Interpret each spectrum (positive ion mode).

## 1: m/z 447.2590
70.0659;987 [C4H8N+]
72.0815;60 [C4H10N+]
81.0342;27
84.0451;33
86.0971;255 [C5H12N+]
97.0289;20
110.0717;27
116.0709;53 [C5H10NO2+]
120.0810;58 [C8H10N+]
126.0554;21
127.0393;22
140.1432;24
156.0774;22
157.1340;81 [C8H17N2O+]
158.1188;22
166.0864;29
169.0963;25
183.1134;40
185.1288;50 [C9H17N2O2+]
217.1340;25
263.1396;999 [C14H19N2O3+ loss of C9H16N2O2]
334.1766;30
401.1898;24
429.1904;71
Assignment: C23H35N4O5+; most likely C23H34N4O5 as [M+H]+. No structure assigned. Likely class: Polypeptides. (p = 0.97). Retention 8.2 min.

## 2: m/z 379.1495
70.0658;62 [C4H8N+]
72.0816;27
86.0972;74 [C5H12N+]
89.0426;24
116.0713;31
120.0812;25
140.0710;24
158.0813;44 [C7H12NO3+]
166.0867;34
168.0660;999 [C8H10NO3+]
170.0817;41 [C8H12NO3+]
186.0766;518 [C8H12NO4+ loss of C10H11NO3]
194.0818;58 [C10H12NO3+ loss of C8H11NO4]
196.0609;74 [C9H10NO4+ loss of C9H13NO3]
213.1241;24
221.1291;49 [C12H17N2O2+ loss of C6H6O5]
222.0748;27
228.1024;27
266.0640;127
267.1351;21
269.1281;45
315.1352;385 [C17H19N2O4+ loss of CH2O2 + H2O]
333.1451;173 [C17H21N2O5+ loss of CH2O2]
361.1396;447
Assignment: C18H23N2O7+; most likely C18H22N2O7 as [M+H]+. No structure assigned. Likely class: Carboxylic acids and derivatives. (p = 0.96). Retention 8.2 min.

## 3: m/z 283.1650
84.0815;28
121.0288;38
135.0921;68 [C8H11N2+ loss of C6H12O4]
144.1020;22
149.1077;48 [C9H13N2+ loss of C5H10O4]
151.0873;31
165.1027;25
177.1028;369 [C10H13N2O+ loss of C4H10O3]
193.1706;22
195.1132;999 [C10H15N2O2+ loss of C4H8O2]
196.1161;26
205.1344;65 [C12H17N2O+ loss of C2H6O3]
223.1449;50 [C12H19N2O2+ loss of C2H4O2]
237.1256;26
265.1555;263 [C14H21N2O3+ loss of H2O]
265.1902;29
283.1653;220 [precursor]
Assignment: C14H23N2O4+; most likely C14H22N2O4 as [M+H]+. No structure assigned. (p = 0.86). Retention 8.2 min.

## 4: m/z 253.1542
70.0659;157 [C4H8N+ loss of C9H13NO3]
83.0496;39
86.0972;45 [C5H12N+ loss of C8H9NO3]
112.0761;77 [C6H10NO+ loss of C7H11NO2]
128.1074;999 [C7H14NO+ loss of C6H7NO2]
140.0351;46 [C6H6NO3+ loss of C7H15N]
140.0709;96 [C7H10NO2+ loss of C6H11NO]
147.0920;140 [C9H11N2+ loss of C4H10O3]
149.1080;77 [C9H13N2+ loss of C4H8O3]
152.1069;55 [C9H14NO+ loss of C4H7NO2]
154.0867;80 [C8H12NO2+ loss of C5H9NO]
165.1028;709 [C9H13N2O+ loss of C4H8O2]
175.0862;53
186.0802;39
193.0982;91 [C10H13N2O2+ loss of C3H8O]
204.0921;42
207.1140;81 [C11H15N2O2+ loss of C2H6O]
208.0979;58 [C11H14NO3+ loss of C2H7N]
209.1292;95 [C11H17N2O2+ loss of C2H4O]
212.1484;70
225.1248;51 [C11H17N2O3+ loss of C2H4]
225.1601;132 [C12H21N2O2+ loss of CO]
226.1085;143
230.0711;128
235.1088;204
235.1455;44 [C13H19N2O2+ loss of H2O]
248.0812;68
253.1551;903 [precursor]
Assignment: Best ion formula, uncertain: C13H21N2O3+. (p = 0.59). Retention 8.2 min.

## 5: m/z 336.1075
70.0660;137 [C4H8N+]
86.0972;215 [C5H12N+]
109.0292;60 [C6H5O2+]
120.0812;199 [C8H10N+]
143.1182;284
166.0870;82 [C9H12NO2+ loss of C7H6O5]
186.0918;71 [C12H12NO+ loss of C4H6O6]
190.0872;100 [C11H12NO2+ loss of C5H6O5]
194.0822;65 [C10H12NO3+ loss of C6H6O4]
195.0851;77
205.0492;77
213.0784;90
214.0868;231 [C13H12NO2+ loss of C3H6O5]
228.1040;70
230.1184;66 [C14H16NO2+ loss of C2H2O5]
231.0903;89
232.0976;444 [C13H14NO3+ loss of C3H4O4]
246.1120;108
248.0664;69
255.0898;76
256.0968;347
258.0768;231 [C14H12NO4+ loss of C2H6O3]
272.0931;66 [C15H14NO4+ loss of CH2O2 + H2O]
274.1079;999 [C15H16NO4+ loss of CH2O3]
276.0863;92
290.1618;105
300.0876;374 [C16H14NO5+ loss of 2 H2O]
318.0979;965 [C16H16NO6+ loss of H2O]
Assignment: C16H18NO7+; most likely C16H17NO7 as [M+H]+. No structure assigned. (p = 0.84). Retention 8.2 min.

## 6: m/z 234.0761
81.0342;366 [C5H5O+ loss of C7H7NO3]
86.0971;40
108.0451;31
120.0811;30
125.0239;43 [C6H5O3+ loss of C6H7NO]
125.0603;145 [C7H9O2+ loss of C5H3NO2]
126.0555;285 [C6H8NO2+ loss of C6H4O2]
131.0499;34
136.0397;121 [C7H6NO2+ loss of C5H6O2]
138.0347;57
140.0344;28
154.0503;999 [C7H8NO3+ loss of C5H4O]
175.0396;80 [C10H7O3+ loss of C2H5NO]
188.0714;196 [C11H10NO2+ loss of CH2O2]
188.1088;50
191.0702;60 [C11H11O3+ loss of HNCO]
192.0661;32
192.1028;36
206.0816;449 [C11H12NO3+ loss of CO]
206.1184;38
216.0652;36
216.0820;180
216.1032;145
216.1239;47
216.1587;52
217.0496;78 [C12H9O4+ loss of NH3]
230.0713;34
234.0773;745 [precursor]
Assignment: C12H12NO4+; most likely C12H11NO4 as [M+H]+. No structure assigned. (p = 0.97). Retention 8.2 min.

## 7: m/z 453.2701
70.0659;999 [C4H8N+]
72.0816;323 [C4H10N+]
81.0341;99 [C5H5O+]
84.0451;78 [C4H6NO+]
84.0812;74 [C5H10N+]
86.0972;347 [C5H12N+]
110.0714;81 [C5H8N3+]
111.0444;61 [C6H7O2+]
116.0711;260 [C5H10NO2+]
120.0811;96 [C8H10N+]
130.0865;101 [C6H12NO2+]
136.0754;67 [C8H10NO+]
137.0598;59 [C8H9O2+]
183.1495;56 [C10H19N2O+]
191.0826;56 [C10H11N2O2+]
194.0824;86 [C10H12NO3+]
197.1288;82 [C10H17N2O2+]
209.0917;54
211.1442;90 [C11H19N2O2+]
213.1239;754 [C10H17N2O3+]
227.1029;82 [C10H15N2O4+]
294.1837;88
306.1409;59
310.2148;100 [C16H28N3O3+ loss of C6H9NO3]
365.1126;124
366.1204;63
393.1443;72
435.1564;164
Assignment: C22H37N4O6+; most likely C22H36N4O6 as [M+H]+. No structure assigned. (p = 0.94). Retention 8.2 min.

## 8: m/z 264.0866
70.0659;959 [C4H8N+ loss of C9H6O5]
71.0692;360
81.0343;42 [C5H5O+ loss of C8H9NO4]
86.0973;45
103.0395;39 [C4H7O3+ loss of C9H7NO2]
120.0813;215 [C8H10N+ loss of C5H4O5]
122.0606;62 [C7H8NO+ loss of C6H6O4]
150.0550;85 [C8H8NO2+ loss of C5H6O3]
162.0918;67 [C10H12NO+ loss of C3H2O4]
172.0763;48 [C11H10NO+ loss of C2H4O4]
176.0713;60 [C10H10NO2+ loss of C3H4O3]
178.0866;58 [C10H12NO2+ loss of C3H2O3]
190.0859;114
200.0190;39
200.0709;57 [C12H10NO2+ loss of CH2O2 + H2O]
204.0655;130 [C11H10NO3+ loss of C2H4O2]
205.0508;42 [C11H9O4+ loss of C2H5NO]
218.0445;43
218.0816;380 [C12H12NO3+ loss of CH2O2]
218.1173;81
222.0759;38
222.1150;38
236.0923;831 [C12H14NO4+ loss of CO]
241.0301;83
246.0409;51
246.0769;180 [C13H12NO4+ loss of H2O]
246.1090;165
264.0881;999 [precursor]
Assignment: Composition C13H14NO5+; not identified further. (p = 1.00). Retention 8.3 min.

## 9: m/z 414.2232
70.0659;999 [C4H8N+]
72.0815;199 [C4H10N+]
81.0343;144 [C5H5O+]
84.0450;101 [C4H6NO+]
86.0972;512 [C5H12N+]
102.0553;97 [C4H8NO2+]
110.0716;69 [C5H8N3+]
116.0713;315 [C5H10NO2+]
120.0813;124 [C8H10N+]
142.0867;251 [C7H12NO2+]
152.1071;65 [C9H14NO+]
154.0868;498 [C8H12NO2+]
158.1185;148 [C8H16NO2+]
178.0866;66 [C10H12NO2+]
183.1499;98 [C10H19N2O+]
209.1285;143 [C11H17N2O2+]
211.1443;78 [C11H19N2O2+]
221.1289;140 [C12H17N2O2+ loss of C7H15NO5]
227.1028;68 [C10H15N2O4+ loss of C9H17NO3]
229.1549;216 [C11H21N2O3+ loss of C8H11NO4]
237.1244;353 [C12H17N2O3+ loss of C7H15NO4]
246.1126;65
255.1340;266
255.1697;101
265.1187;110 [C13H17N2O4+ loss of C6H15NO3]
283.1275;83
288.1238;133 [C16H18NO4+ loss of C3H14N2O3]
396.1502;139
Assignment: C19H32N3O7+; most likely C19H31N3O7 as [M+H]+. No structure assigned. (p = 0.98). Retention 8.3 min.

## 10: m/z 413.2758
70.0659;999 [C4H8N+]
72.0817;270 [C4H10N+]
81.0343;122 [C5H5O+]
84.0449;50 [C4H6NO+]
86.0972;898 [C5H12N+]
96.0450;95 [C5H6NO+]
109.0288;58 [C6H5O2+]
116.0712;290 [C5H10NO2+]
120.0809;112 [C8H10N+]
140.0709;50 [C7H10NO2+]
144.1021;129 [C7H14NO2+]
154.0865;99 [C8H12NO2+]
157.1338;180 [C8H17N2O+]
166.0868;99 [C9H12NO2+]
169.0977;62 [C8H13N2O2+]
183.1499;367 [C10H19N2O+]
185.1291;334 [C9H17N2O2+]
193.0858;107 [C9H11N3O2+•]
211.1443;255 [C11H19N2O2+]
213.1237;124 [C10H17N2O3+]
221.1302;51 [C12H17N2O2+ loss of C8H20N2O3]
227.0809;59
229.1558;413 [C11H21N2O3+ loss of C9H16N2O2]
237.1237;83 [C12H17N2O3+ loss of C8H20N2O2]
251.0557;86
251.1400;108 [C13H19N2O3+ loss of C7H18N2O2]
282.1816;68 [C14H24N3O3+ loss of C6H13NO2]
395.1701;148
Assignment: C20H37N4O5+; most likely C20H36N4O5 as [M+H]+. No structure assigned. Likely class: Polypeptides. (p = 0.91). Retention 8.3 min.

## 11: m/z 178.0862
69.0342;16
80.0503;28 [C5H6N+ loss of C5H6O2]
108.0450;58 [C6H6NO+ loss of C4H6O]
108.0814;18
120.0813;26 [C8H10N+ loss of C2H2O2]
122.0968;62 [C8H12N+ loss of C2O2]
132.0812;73 [C9H10N+ loss of CH2O2]
133.0653;19
136.0761;538 [C8H10NO+ loss of C2H2O]
137.0603;27 [C8H9O2+ loss of C2H3N]
138.0554;17
146.0323;36
150.0917;445 [C9H12NO+ loss of CO]
151.0757;31 [C9H11O2+ loss of HCN]
160.0761;136 [C10H10NO+ loss of H2O]
178.0867;999 [precursor]
Assignment: Composition C10H12NO2+; not identified further. Possibly formed in the source. (p = 0.99). Retention 8.3 min.

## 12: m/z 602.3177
70.0659;848 [C4H8N+]
71.0692;35
72.0816;73 [C4H10N+]
81.0342;33
84.0450;39
86.0973;210 [C5H12N+]
98.0608;32
102.0559;34
110.0717;70 [C5H8N3+]
116.0710;75 [C5H10NO2+]
120.0812;305 [C8H10N+]
126.0553;33
136.0756;32
156.0773;36
177.0551;36
183.1499;233 [C10H19N2O+]
199.1080;35
211.1447;393 [C11H19N2O2+]
213.1252;57 [C10H17N2O3+]
217.1342;153 [C13H17N2O+]
218.1379;34
220.9778;33
227.1034;53 [C10H15N2O4+]
245.1124;999 [C8H15N5O4+•]
253.1305;30
263.1387;47
358.2115;61
392.1831;69 [C19H26N3O6+]
Assignment: C30H44N5O8+; most likely C30H43N5O8 as [M+H]+. No structure assigned. (p = 0.95). Retention 8.3 min.

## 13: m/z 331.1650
70.0659;136 [C4H8N+]
72.0816;166 [C4H10N+]
74.0609;21
81.0342;24
86.0973;39 [C5H12N+]
107.0499;29 [C7H7O+]
144.0659;27 [C6H10NO3+ loss of C12H13NO]
147.0445;111 [C9H7O2+ loss of C9H16N2O2]
147.0915;28 [C9H11N2+ loss of C9H12O4]
168.1025;27 [C9H14NO2+ loss of C9H9NO2]
172.1337;57 [C9H18NO2+ loss of C9H5NO2]
185.1293;43 [C9H17N2O2+ loss of C9H6O2]
186.1129;150 [C9H16NO3+ loss of C9H7NO]
193.1062;19
197.1292;28 [C10H17N2O2+ loss of C8H6O2]
206.1182;659 [C12H16NO2+ loss of C6H7NO2]
207.1210;22
216.1035;33 [C13H14NO2+ loss of C5H9NO2]
224.1160;55
225.1238;74 [C11H17N2O3+ loss of C7H6O]
244.0984;38 [C14H14NO3+ loss of C4H9NO]
267.1712;86
285.1265;33
286.1069;21
303.1717;43 [C17H23N2O3+ loss of CO]
313.1171;27
314.1043;17
331.1665;999 [precursor]
Assignment: C18H23N2O4+; most likely C18H22N2O4 as [M+H]+. No structure assigned. (p = 0.85). Retention 8.3 min.

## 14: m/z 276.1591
86.0972;44 [C5H12N+ loss of C11H10O3]
102.0556;38
120.0813;90 [C8H10N+ loss of C8H12O3]
132.0812;33
166.0869;36
175.1236;29
203.1183;59
216.1024;999 [C13H14NO2+ loss of C3H8O]
217.1061;56
231.1137;33
258.1495;80 [C16H20NO2+ loss of H2O]
276.1605;226 [precursor]
Assignment: C16H22NO3+; most likely C16H21NO3 as [M+H]+. No structure assigned. (p = 0.74). Retention 8.3 min.

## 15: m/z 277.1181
56.0504;52 [C3H6N+]
70.0658;112 [C4H8N+]
84.0451;187 [C4H6NO+ loss of C10H11NO3]
86.0971;81 [C5H12N+ loss of C9H5NO4]
102.0556;437 [C4H8NO2+ loss of C10H9NO2]
111.0924;97 [C6H11N2+ loss of C8H6O4]
120.0813;999 [C8H10N+ loss of C6H7NO4]
132.0812;360 [C9H10N+ loss of C5H7NO4]
136.0761;83 [C8H10NO+ loss of C6H7NO3]
146.0967;125 [C10H12N+ loss of C4H5NO4]
164.1077;47 [C10H14NO+ loss of C4H3NO3]
166.0867;363 [C9H12NO2+ loss of C5H5NO2]
175.1235;309 [C11H15N2+ loss of C3H2O4]
178.0858;40
186.0928;44 [C12H12NO+ loss of C2H5NO3]
203.1184;623 [C12H15N2O+ loss of C2H2O3]
207.1136;34
216.1026;176 [C13H14NO2+ loss of CH3NO2]
217.0552;33
217.1060;980
218.1074;37
231.1136;377 [C13H15N2O2+ loss of CH2O2]
232.0975;48 [C13H14NO3+ loss of CH3NO]
235.1082;123 [C12H15N2O3+ loss of C2H2O]
249.1246;77 [C13H17N2O3+ loss of CO]
259.1089;90 [C14H15N2O3+ loss of H2O]
259.1499;119
260.0922;34
Assignment: C14H17N2O4+; most likely C14H16N2O4 as [M+H]+. No structure assigned. Likely class: Carboxylic acids and derivatives. (p = 0.96). Retention 8.3 min.

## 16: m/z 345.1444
70.0659;244 [C4H8N+]
72.0816;408 [C4H10N+]
73.0851;48
83.0499;176 [C5H7O+]
84.0451;132 [C4H6NO+]
86.0972;999 [C5H12N+]
87.1001;143
97.0290;55 [C5H5O2+]
120.0813;49 [C8H10N+]
152.1071;81 [C9H14NO+ loss of C9H7NO4]
153.0551;764 [C8H9O3+ loss of C10H12N2O2]
185.1656;516
186.1689;196
193.0980;353 [C10H13N2O2+ loss of C8H8O3]
194.1178;69 [C11H16NO2+ loss of C7H5NO3]
197.0711;112 [C12H9N2O+ loss of C6H12O4]
211.0875;164 [C13H11N2O+ loss of C5H10O4]
213.1240;54 [C10H17N2O3+ loss of C8H4O2]
213.1603;62
232.0603;76
239.0815;54
257.0921;118
299.1041;245 [C16H15N2O4+ loss of C2H6O]
299.1422;82
313.1509;68
322.1566;50
327.1359;129 [C18H19N2O4+ loss of H2O]
345.1467;696 [precursor]
Assignment: Composition C18H21N2O5+; not identified further. (p = 0.91). Retention 8.3 min.

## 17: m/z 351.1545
70.0659;134 [C4H8N+]
72.0813;36
81.0344;38
84.0447;28
86.0971;111 [C5H12N+]
87.1004;30
112.1127;118 [C7H14N+]
116.0705;37
120.0811;63 [C8H10N+]
121.0653;76 [C8H9O+]
138.0552;36
144.1020;29
157.1336;75 [C8H17N2O+ loss of C9H6O5]
158.1180;999 [C8H16NO2+ loss of C9H7NO4]
166.0862;36
177.0555;85 [C10H9O3+ loss of C7H14N2O3]
192.1026;83 [C11H14NO2+ loss of C6H9NO4]
201.1037;45 [C12H13N2O+ loss of C5H10O5]
213.1244;30
273.1237;37
277.1544;40
281.1476;27
288.1249;29
305.1498;82
305.1865;65
323.1008;60
329.1503;136
333.1428;50
Assignment: Best ion formula, uncertain: C17H23N2O6+. (p = 0.72). Retention 8.3 min.

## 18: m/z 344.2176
70.0659;57 [C4H8N+]
72.0816;318 [C4H10N+]
86.0972;999 [C5H12N+]
114.0919;55 [C6H12NO+]
132.1023;29
142.0867;20
153.0550;60 [C8H9O3+ loss of C8H21N3O2]
185.1655;733 [C10H21N2O+ loss of C6H9NO4]
193.0976;29
203.1397;67 [C9H19N2O3+ loss of C7H11NO2]
213.1606;115 [C11H21N2O2+ loss of C5H9NO3]
231.1714;72 [C11H23N2O3+ loss of C5H7NO2]
326.1035;22
Assignment: C16H30N3O5+; most likely C16H29N3O5 as [M+H]+. No structure assigned. Likely class: Carboxylic acids and derivatives. (p = 0.99). Retention 8.3 min.

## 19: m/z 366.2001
70.0660;90 [C4H8N+]
81.0343;27 [C5H5O+]
84.0454;51 [C4H6NO+]
86.0972;122 [C5H12N+]
109.0287;24
116.0711;38 [C5H10NO2+]
120.0813;80 [C8H10N+]
132.1029;38 [C6H14NO2+]
140.0346;26
151.0761;30 [C9H11O2+]
154.0854;31 [C6H13NNaO2+]
182.0794;80 [C7H13NNaO3+ loss of C9H16N2O2]
191.0702;27
202.1080;25
207.0664;30
207.1145;39
207.1493;56 [C12H19N2O+ loss of C4H10NNaO4]
208.0969;24
249.1579;237 [C12H22N2NaO2+ loss of C4H7NO3]
255.1709;169 [C13H23N2O3+ loss of C3H6NNaO2]
277.1543;61 [C13H22N2NaO3+ loss of C3H7NO2]
292.1555;37 [C16H22NO4+ loss of H7N2NaO]
295.1638;666 [C13H24N2NaO4+ loss of C3H5NO]
296.1679;28
302.1375;55
320.1497;90
348.1406;27
366.1994;999 [precursor]
Assignment: C16H29N3NaO5+; most likely C16H29N3O5 as [M+Na]+. No structure assigned. Another ion of the same compound would help confirm this. (p = 0.92). Retention 8.3 min.

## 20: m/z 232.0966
70.0660;39
72.0816;50
81.0343;81 [C5H5O+ loss of C8H9NO2]
82.0375;25
84.0453;61 [C4H6NO+ loss of C9H8O2]
86.0972;43
88.0766;50
120.0812;29
144.1022;73
158.1181;22
186.0556;23
186.0920;265 [C12H12NO+ loss of CH2O2]
187.0762;23
190.0870;23
190.1084;28
204.0667;29
204.1026;999 [C12H14NO2+ loss of CO]
205.1060;43
214.0504;25
214.0869;67 [C13H12NO2+ loss of H2O]
214.1082;112
214.1364;34
214.1408;33
215.0715;21
232.0975;870 [precursor]
Assignment: Composition C13H14NO3+; not identified further. (p = 1.00). Retention 8.3 min.

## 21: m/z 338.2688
70.0660;268 [C4H8N+]
84.0451;83 [C4H6NO+]
86.0972;185 [C5H12N+]
102.0557;68 [C4H8NO2+]
116.0712;101 [C5H10NO2+]
120.0813;88 [C8H10N+]
125.0713;41
126.0556;278 [C6H8NO2+]
130.0866;57 [C6H12NO2+]
161.1075;60
164.0712;77 [C9H10NO2+ loss of C11H26O]
164.1068;91 [C10H14NO+ loss of C10H22O2]
177.0551;138
179.1185;49
180.0661;41
181.0977;48
194.0813;47
209.0924;47
226.0696;83
227.1028;63
292.1196;77
292.1759;76
293.1538;54
302.2491;159 [C20H32NO+ loss of 2 H2O]
320.1965;322
320.2597;432 [C20H34NO2+ loss of H2O]
321.2006;46
338.2693;999 [precursor]
Assignment: Composition C20H36NO3+; not identified further. (p = 0.99). Retention 8.3 min.

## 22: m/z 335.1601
70.0660;266 [C4H8N+]
81.0344;114 [C5H5O+]
84.0448;94 [C4H6NO+]
86.0972;361 [C5H12N+]
97.0654;161 [C6H9O+]
107.0494;88 [C7H7O+]
109.0289;130 [C6H5O2+]
116.0714;132 [C5H10NO2+]
120.0811;193 [C8H10N+]
142.1229;132 [C8H16NO+ loss of C9H7NO4]
147.0923;188 [C9H11N2+ loss of C8H12O5]
148.0759;90 [C9H10NO+ loss of C8H13NO4]
178.0869;804 [C10H12NO2+ loss of C7H11NO3]
190.1234;101 [C12H16NO+ loss of C5H7NO4]
193.1339;256 [C11H17N2O+ loss of C6H6O4]
194.0820;154 [C10H12NO3+ loss of C7H11NO2]
232.0969;85 [C13H14NO3+ loss of C4H9NO2]
239.1394;200 [C12H19N2O3+ loss of C5H4O2]
261.1601;204 [C15H21N2O2+ loss of C2H2O3]
271.1107;86
274.1072;193
276.1359;161 [C16H20O4+•]
289.1212;111
289.1557;279 [C16H21N2O3+ loss of CH2O2]
317.1116;104
317.1512;108 [C17H21N2O4+ loss of H2O]
318.0982;253
335.1583;999 [precursor]
Assignment: Best ion formula, uncertain: C17H23N2O5+. (p = 0.58). Retention 8.3 min.

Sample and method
Source given for the study: cereal vinegar sediment (food)
Acquired on: Q Exactive HF-X
Method: positive mode, HSS T3, Q Exactive HF-X
Extract: 80% methanol
Material: cereal vinegar sediment
Title: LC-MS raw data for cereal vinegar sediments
Tags: cereal vinegar sediment, LC-MS
